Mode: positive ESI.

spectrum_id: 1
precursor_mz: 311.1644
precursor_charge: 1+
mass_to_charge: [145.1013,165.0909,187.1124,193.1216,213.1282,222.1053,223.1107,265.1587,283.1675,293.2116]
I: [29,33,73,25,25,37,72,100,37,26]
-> Ion formula C20H23O3+; adduct and structure open. Observed at 7.1 min.

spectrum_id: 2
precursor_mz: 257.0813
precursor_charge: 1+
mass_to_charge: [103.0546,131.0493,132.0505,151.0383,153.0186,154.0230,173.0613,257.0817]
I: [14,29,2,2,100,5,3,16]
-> Fragment formulas: 153.0186 C7H5O4+, 151.0383 C8H7O3+, 131.0493 C9H7O+, 103.0546 C8H7+. [M+H]+, C15H12O4, O=C1CC(c2ccccc2)Oc2cc(O)cc(O)c21, Pinocembrin [level 2]. Observed at 5.8 min.

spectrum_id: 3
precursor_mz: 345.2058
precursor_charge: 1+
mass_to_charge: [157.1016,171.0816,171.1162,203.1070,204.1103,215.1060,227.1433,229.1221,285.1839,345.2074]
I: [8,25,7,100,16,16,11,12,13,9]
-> Fragment formulas: 215.1060 C14H15O2+, 203.1070 C13H15O2+, 171.0816 C12H11O+. C21H29O4+; most likely C21H28O4 as [M+H]+. No structure assigned. Likely class: Prenol lipids. Observed at 6.2 min.
Candidates for C21H28O4 [M+H]+, with the chance of each: Methyl 15-hydroxy-7-oxodehydroabietate, COC(=O)C1(C)CCCC2(C)c3ccc(C(C)(C)O)cc3C(=O)CC12 (38%); COC(=O)C1(C)CCCC2(C)c3cc(OC)c(C(C)=O)cc3CCC12 (27%); COC(=O)C1(C)CCCC2(C)c3cc(O)c(C(C)C)cc3C(=O)CC12 (5%); other (30%)

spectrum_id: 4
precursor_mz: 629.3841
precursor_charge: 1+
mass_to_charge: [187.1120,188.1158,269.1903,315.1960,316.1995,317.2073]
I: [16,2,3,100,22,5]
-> Ion formula C40H53O6+; adduct and structure open. Likely class: Prenol lipids. Observed at 6.8 min.

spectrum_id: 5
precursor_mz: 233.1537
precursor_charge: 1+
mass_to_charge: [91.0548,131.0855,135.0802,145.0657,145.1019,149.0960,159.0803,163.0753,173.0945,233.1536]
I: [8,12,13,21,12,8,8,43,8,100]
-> Ion formula C15H21O2+; adduct and structure open. Observed at 6.7 min.

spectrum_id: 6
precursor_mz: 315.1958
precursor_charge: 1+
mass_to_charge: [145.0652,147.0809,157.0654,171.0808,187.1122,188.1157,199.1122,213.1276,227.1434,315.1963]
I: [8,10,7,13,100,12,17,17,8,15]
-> 1,4a-dimethyl-9-oxo-7-propan-2-yl-3,4,10,10a-tetrahydro-2H-phenanthrene-1-carboxylic acid, C20H26O3, [M+H]+, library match (level 2). SMILES c1cc2c(cc1C(C)C)C(=O)CC1C(C)(C(=O)O)CCCC21C A positional isomer or stereoisomer could give the same spectrum. Observed at 6.8 min.

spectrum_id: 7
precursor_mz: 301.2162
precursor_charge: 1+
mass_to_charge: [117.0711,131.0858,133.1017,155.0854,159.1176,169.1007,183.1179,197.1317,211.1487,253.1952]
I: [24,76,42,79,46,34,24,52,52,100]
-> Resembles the [M+H-H2O]+ spectrum of 9-hydroxy-1,4a-dimethyl-7-propan-2-yl-2,3,4,9,10,10a-hexahydrophenanthrene-1-carboxylic acid (CC(C)c1ccc2c(c1)C(O)CC1C(C)(C(=O)O)CCCC21C, m/z 299.2006); the precursor differs by +H2. 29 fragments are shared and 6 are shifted. That gives C20H29O2+. Suggests two more hydrogens (a reduced form). Treat the relationship as a lead only. Observed at 6.4 min.

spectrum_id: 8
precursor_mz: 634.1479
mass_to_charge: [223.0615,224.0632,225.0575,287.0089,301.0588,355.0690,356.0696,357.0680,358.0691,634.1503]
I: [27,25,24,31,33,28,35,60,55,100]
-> No confident match or formula. Observed at 9.4 min.

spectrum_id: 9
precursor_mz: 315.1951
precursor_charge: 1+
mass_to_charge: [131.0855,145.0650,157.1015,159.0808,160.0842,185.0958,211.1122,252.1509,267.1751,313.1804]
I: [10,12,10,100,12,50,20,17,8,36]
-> Fragment formulas: 185.0958 C13H13O+, 159.0808 C11H11O+. Ion formula C20H27O3+; adduct and structure open. Observed at 5.5 min.

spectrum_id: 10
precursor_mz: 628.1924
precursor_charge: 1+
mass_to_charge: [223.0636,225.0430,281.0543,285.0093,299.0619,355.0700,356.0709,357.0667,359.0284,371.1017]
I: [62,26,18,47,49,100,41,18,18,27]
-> The ion is best explained as C27H34NO16+. Observed at 9.4 min.

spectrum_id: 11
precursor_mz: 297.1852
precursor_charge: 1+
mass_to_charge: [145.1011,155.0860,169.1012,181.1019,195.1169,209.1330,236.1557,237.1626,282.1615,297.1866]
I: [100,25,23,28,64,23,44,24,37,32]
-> Ion formula C20H25O2+; adduct and structure open. Observed at 5.5 min.

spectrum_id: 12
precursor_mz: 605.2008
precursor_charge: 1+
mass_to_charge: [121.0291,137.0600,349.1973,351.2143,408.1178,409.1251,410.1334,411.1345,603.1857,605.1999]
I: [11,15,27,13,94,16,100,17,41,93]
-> Main product ions: 409.1251 C21H22NaO7+, 137.0600 C8H9O2+, 121.0291 C7H5O2+. C31H34NaO11+; most likely C31H34O11 as [M+Na]+. No structure assigned. Observed at 5.2 min.
Candidates for C31H34O11 [M+Na]+, with the chance of each: buddlenol A, COc1cc(C(O)C(CO)Oc2c(OC)cc(C3Oc4c(OC)cc(C=CC=O)cc4C3CO)cc2OC)ccc1O (44%); other (56%)

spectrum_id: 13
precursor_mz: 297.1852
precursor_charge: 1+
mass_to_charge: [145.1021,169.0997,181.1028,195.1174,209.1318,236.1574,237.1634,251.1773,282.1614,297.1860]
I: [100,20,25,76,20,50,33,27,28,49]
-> Ion formula C20H25O2+; adduct and structure open. Observed at 5.3 min.

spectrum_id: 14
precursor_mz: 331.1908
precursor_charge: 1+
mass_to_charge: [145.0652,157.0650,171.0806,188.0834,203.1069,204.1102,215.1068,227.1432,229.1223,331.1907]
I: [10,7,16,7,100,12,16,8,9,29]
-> Ion formula C20H27O4+; adduct and structure open. Observed at 5.5 min.

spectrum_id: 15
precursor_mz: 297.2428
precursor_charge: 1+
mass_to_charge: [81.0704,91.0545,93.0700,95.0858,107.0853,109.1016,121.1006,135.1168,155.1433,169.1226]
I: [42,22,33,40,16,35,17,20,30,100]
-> Fragments: 169.1226 C10H17O2+, 155.1433 C10H19O+, 109.1016 C8H13+, 95.0858 C7H11+, 93.0700 C7H9+, 81.0704 C6H9+. Ion formula C18H33O3+; adduct and structure open. Observed at 7.5 min.

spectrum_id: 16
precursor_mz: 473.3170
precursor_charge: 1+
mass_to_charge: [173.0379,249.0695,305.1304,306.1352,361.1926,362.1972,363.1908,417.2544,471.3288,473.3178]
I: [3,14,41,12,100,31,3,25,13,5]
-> Fragment formulas: 361.1926 C21H30O3P+, 305.1304 C17H22O3P+. C29H46O3P+; most likely C29H45O3P as [M+H]+. No structure assigned. Likely class: Benzene and substituted derivatives. Observed at 9.6 min.
Candidates for C29H45O3P [M+H]+, with the chance of each: CC(C)(C)c1ccc(OP(C)(=O)Oc2ccc(C(C)(C)C)cc2C(C)(C)C)c(C(C)(C)C)c1 (25%); bis(2,4-ditert-butylphenyl) methyl phosphite, COP(Oc1ccc(C(C)(C)C)cc1C(C)(C)C)Oc1ccc(C(C)(C)C)cc1C(C)(C)C (14%); Cc1cc(C(C)(C)C)c(OP(O)Oc2ccc(C(C)(C)C)cc2C(C)(C)C)c(C(C)(C)C)c1 (11%); other (50%)

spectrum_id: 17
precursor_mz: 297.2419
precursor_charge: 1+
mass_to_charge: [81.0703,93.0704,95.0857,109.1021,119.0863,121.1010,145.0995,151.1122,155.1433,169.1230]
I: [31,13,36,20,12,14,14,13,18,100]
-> Ion formula C18H33O3+; adduct and structure open. Observed at 7.5 min.

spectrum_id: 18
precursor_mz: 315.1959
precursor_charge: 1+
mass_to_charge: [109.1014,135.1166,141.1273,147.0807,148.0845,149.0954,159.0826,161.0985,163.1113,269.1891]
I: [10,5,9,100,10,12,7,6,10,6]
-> C20H27O3+; most likely C20H26O3 as [M+H]+. No structure assigned. Observed at 5.7 min.
Candidates for C20H26O3 [M+H]+, with the chance of each: CC(C)c1ccc2c(c1)C(=O)CC1C(C)(C(=O)O)CCCC21C (29%); C=C(C)c1ccc2c(c1)CCC1C(C)(CCCC1(C)C(=O)O)O2 (4%); 12-Oxograndiflorenic acid, C=C1CC23CCC4C(C)(C(=O)O)CCCC4(C)C2=CC(=O)C1C3 (3%); other (64%)

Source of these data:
Source: Mus musculus
MS platform: maXis
Preparation in this study: C18 reversed-phase UHPLC, Bruker maXis Impact QTOF, positive polarity LC-MS/MS.
Method: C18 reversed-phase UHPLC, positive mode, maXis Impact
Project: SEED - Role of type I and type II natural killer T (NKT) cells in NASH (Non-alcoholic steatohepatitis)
